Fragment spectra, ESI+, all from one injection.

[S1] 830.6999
184.0727, 100 "C5H15NO4P+"; 830.6954, 6 "C48H97NO7P+ precursor"; 185.0759, 3; 650.6377, 2
Annotation: [M+H]+ of PC O-40:1, C48H96NO7P. Estimated probability 0.94.

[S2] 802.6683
184.0729, 100 "C5H15NO4P+"; 645.8047, 6; 357.3260, 6; 181.8457, 5; 147.9941, 5;
78.0111, 5
Annotation: Level 3: PC O-38:1 | C46H92NO7P | [M+H]+.

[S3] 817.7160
184.0729, 100 "C5H15NO4P+"; 470.3935, 8; 310.3183, 7; 683.6100, 7 "C42H84O4P+"; 721.0861, 7;
150.0575, 7; 235.0177, 6; 548.1738, 6; 439.2016, 6; 283.9751, 6;
262.9526, 6; 56.9270, 4
Annotation: [M+H]+ of SM 42:0;O2, C47H97N2O6P (rule-based lipid annotation).

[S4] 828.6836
184.0728, 100 "C5H15NO4P+"; 240.9245, 21; 828.6835, 12 "C48H95NO7P+ precursor"; 338.9019, 8; 624.3605, 5;
541.6110, 5; 60.9156, 3
Annotation: [M+H]+ of PC O-40:2, C48H94NO7P (rule-based lipid annotation).

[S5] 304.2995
304.2988, 100 "C21H38N+ precursor"; 111.1165, 48 "C8H15+"; 199.1694, 12; 164.9297, 10; 91.0539, 8 "C7H7+";
71.9430, 7
Annotation: Ion formula C21H38N+; adduct and structure open. Estimated probability 0.97.

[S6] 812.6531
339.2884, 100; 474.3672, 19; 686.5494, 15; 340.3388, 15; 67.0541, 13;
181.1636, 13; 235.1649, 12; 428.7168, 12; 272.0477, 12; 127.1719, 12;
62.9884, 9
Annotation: Unassigned.

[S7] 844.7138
184.0729, 100 "C5H15NO4P+"; 844.7071, 8 "C49H99NO7P+ precursor"; 598.3887, 5; 788.9014, 5; 482.5635, 5;
209.9129, 4; 149.1203, 4; 165.1558, 4
Annotation: Level 3: PC O-41:1 | C49H98NO7P | [M+H]+.

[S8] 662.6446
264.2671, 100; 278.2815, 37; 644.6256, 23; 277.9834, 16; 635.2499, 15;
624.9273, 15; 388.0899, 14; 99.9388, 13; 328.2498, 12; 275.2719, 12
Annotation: No confident match or formula.

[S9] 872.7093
184.0728, 100 "C5H15NO4P+"; 382.8639, 32; 724.6138, 4; 498.8692, 4; 189.0328, 4
Annotation: Lipid: PC 42:1 (C50H98NO8P, [M+H]+).

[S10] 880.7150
184.0728, 100 "C5H15NO4P+"; 452.4254, 10 "C32H54N+"; 456.9767, 10; 458.8778, 10; 119.0335, 8 "C4H7O4+"
Annotation: Lipid: PC O-44:4 (C52H98NO7P, [M+H]+).

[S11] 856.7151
184.0727, 100 "C5H15NO4P+"; 856.7070, 5 "C50H99NO7P+ precursor"; 440.0581, 2; 133.0400, 2; 208.1163, 2;
62.8946, 2
Annotation: [M+H]+ of PC O-42:2, C50H98NO7P (rule-based lipid annotation). Only the total of carbons and double bonds is known.

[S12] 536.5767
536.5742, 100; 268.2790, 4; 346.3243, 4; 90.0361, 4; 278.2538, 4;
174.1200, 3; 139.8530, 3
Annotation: No annotation.

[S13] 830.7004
184.0727, 100 "C5H15NO4P+"; 830.6903, 9 "C48H97NO7P+ precursor"; 478.5266, 3; 789.7875, 2; 589.3864, 2;
434.8174, 2; 219.0348, 2; 191.9804, 2; 84.0675, 2; 60.9287, 2
Annotation: [M+H]+ of PC O-40:1, C48H96NO7P (rule-based lipid annotation).

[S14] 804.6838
184.0729, 100 "C5H15NO4P+"; 535.8759, 6; 717.7808, 6; 707.4191, 6; 129.8778, 5;
202.2269, 5; 71.0921, 5; 179.8863, 5
Annotation: Level 3: PC O-38:0 | C46H94NO7P | [M+H]+. Sum composition; the individual chains are not resolved.

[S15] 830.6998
689.6426, 100 "C45H85O4+"; 184.0726, 88 "C5H15NO4P+"; 573.5742, 7; 265.2538, 7; 352.7033, 6;
335.0711, 6
Annotation: ether phosphatidylcholine; PC O-40:1; C48H96NO7P; [M+H]+. Sum composition; the individual chains are not resolved.

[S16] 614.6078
327.2882, 100 "C20H39O3+"; 579.5706, 49 "C38H75O3+ loss of H2O + NH3"; 313.2718, 41 "C19H37O3+"; 71.0853, 20 "C5H11+"; 206.0840, 20;
279.0667, 19; 79.9759, 16; 57.0826, 15; 57.0702, 15 "C4H9+"; 51.9369, 14;
50.0280, 13
Annotation: Likely formula C38H76O4 ([M+NH4]+, ion C38H80NO4+). Likely class: Glycerolipids. Estimated probability 0.95.

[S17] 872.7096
184.0726, 100 "C5H15NO4P+"; 382.8647, 58; 743.1061, 11; 248.8045, 11; 253.9774, 10;
186.1507, 10
Annotation: Fragments are those of a phosphatidylcholine. Mass fits PC 42:1, C50H98NO8P, as [M+H]+.

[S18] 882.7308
184.0728, 100 "C5H15NO4P+"; 782.4324, 11; 717.3329, 10; 204.0917, 9; 393.7309, 9;
372.4276, 9; 433.1818, 9; 420.7253, 9; 402.3807, 8
Annotation: [M+H]+ of PC O-44:3, C52H100NO7P (rule-based lipid annotation). Sum composition; the individual chains are not resolved.

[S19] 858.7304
184.0728, 100 "C5H15NO4P+"; 858.7224, 5 "C50H101NO7P+ precursor"; 844.7734, 3; 692.6298, 3; 284.0200, 3;
140.0146, 2; 335.1129, 2; 83.0424, 2
Annotation: Level 3: PC O-42:1 | C50H100NO7P | [M+H]+. Only the total of carbons and double bonds is known.

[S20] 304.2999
304.2984, 100 "C21H38N+ precursor"; 111.1166, 46 "C8H15+"; 199.1687, 18; 164.9300, 14; 69.0699, 11 "C5H9+";
244.8931, 9; 71.0310, 6
Annotation: Ion formula C21H38N+; adduct and structure open. Estimated probability 0.97.

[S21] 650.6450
264.2678, 100 "C18H34N+"; 632.6265, 26; 252.2680, 12 "C17H34N+"; 282.2783, 11 "C18H36NO+"; 628.0132, 10;
199.0814, 8; 341.9310, 8; 243.7226, 7; 73.9485, 7; 165.9882, 7
Annotation: ceramide; Cer 18:1;O2/24:0; C42H83NO3; [M+H]+. Double-bond positions are not determined.

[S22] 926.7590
184.0730, 100 "C5H15NO4P+"; 338.8994, 36; 436.8801, 18; 562.9070, 18; 362.1596, 17;
311.8466, 16; 76.0586, 14
Annotation: PC 46:2, C54H104NO8P, [M+H]+; phosphatidylcholine by its class-specific fragments.

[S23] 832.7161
184.0728, 100 "C5H15NO4P+"; 832.7172, 8 "C48H99NO7P+ precursor"; 184.0487, 2; 543.1879, 2; 771.4023, 2;
281.9613, 1; 199.0126, 1
Annotation: ether phosphatidylcholine; PC O-40:0; C48H98NO7P; [M+H]+.

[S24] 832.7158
184.0726, 100 "C5H15NO4P+"; 190.9737, 9; 656.3987, 8; 218.1060, 8; 126.8317, 7;
314.0203, 7; 102.9550, 6
Annotation: Level 3: PC O-40:0 | C48H98NO7P | [M+H]+.

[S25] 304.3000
304.2989, 100 "C21H38N+ precursor"; 111.1166, 36 "C8H15+"; 164.9293, 16; 199.1686, 9; 69.0699, 6 "C5H9+";
172.9774, 6; 63.8889, 5; 61.9081, 5
Annotation: Ion formula C21H38N+; adduct and structure open. Estimated probability 0.97.

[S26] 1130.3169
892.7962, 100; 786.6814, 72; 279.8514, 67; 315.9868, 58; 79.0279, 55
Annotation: Not annotated.

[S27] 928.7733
184.0729, 100 "C5H15NO4P+"; 253.9091, 9; 122.1610, 9; 189.8481, 9; 166.8734, 8;
280.8206, 8
Annotation: Fragments are those of a phosphatidylcholine. Mass fits PC 46:1, C54H106NO8P, as [M+H]+.

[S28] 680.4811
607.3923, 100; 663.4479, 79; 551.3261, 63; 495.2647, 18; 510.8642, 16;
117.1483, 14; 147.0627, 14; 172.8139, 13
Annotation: No confident match or formula.

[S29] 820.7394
521.4573, 100 "C33H61O4+"; 549.4857, 83 "C35H65O4+"; 575.5012, 49 "C37H67O4+"; 309.7993, 22; 806.7273, 22;
303.1940, 22 "C19H27O3+"; 148.0079, 21; 593.8892, 20; 440.0849, 20; 177.1653, 19;
124.0217, 17
Annotation: Lipid: TG 48:2 (C51H94O6, [M+NH4]+). Only the total of carbons and double bonds is known.

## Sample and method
Source: Homo sapiens
Mass spectrometer: Thermo Q Exactive Orbitrap
Strain: CWR22res
Material: prostate cancer cells
Genotype: empty vector control
Extract: butanol-methanol 1:1
Run details: chromatography: Reversed phase; Acquity CSH C18 (100 x 2.1mm, 1.7um); condition: CWR22res_EV
Study: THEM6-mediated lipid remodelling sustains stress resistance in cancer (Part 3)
